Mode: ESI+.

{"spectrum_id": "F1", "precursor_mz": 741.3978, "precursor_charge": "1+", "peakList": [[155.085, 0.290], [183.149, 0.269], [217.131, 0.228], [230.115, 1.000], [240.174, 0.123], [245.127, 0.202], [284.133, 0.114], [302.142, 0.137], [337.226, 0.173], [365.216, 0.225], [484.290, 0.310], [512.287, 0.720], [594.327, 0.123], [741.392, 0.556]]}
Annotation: C36H53N8O9+; most likely C36H52N8O9 as [M+H]+. No structure assigned. RT = 2.7 min.
Assigned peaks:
m/z 741.392 C36H53N8O9+ precursor
m/z 240.174 C17H22N+
m/z 183.149 C10H19N2O+
m/z 155.085 C12H11+
Possible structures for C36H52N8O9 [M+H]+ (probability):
CCC(C)C(NC(=O)C1CCCN1C(=O)CNC(=O)C1CCCN1C(=O)C(N)Cc1ccccc1)C(=O)N1CCCC1C(=O)NC(CC(N)=O)C(=O)O: 44%
CC(C)CC(NC(=O)C1CCCN1C(=O)CNC(=O)C1CCCN1C(=O)C(N)Cc1ccccc1)C(=O)N1CCCC1C(=O)NC(CC(N)=O)C(=O)O (in silico): 3%
none of these: 53%

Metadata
Organism: Pseudomonas aeruginosa
Instrument: microTOF LC
Strain: PA14
Extract: ethyl acetate/methanol
Genotype: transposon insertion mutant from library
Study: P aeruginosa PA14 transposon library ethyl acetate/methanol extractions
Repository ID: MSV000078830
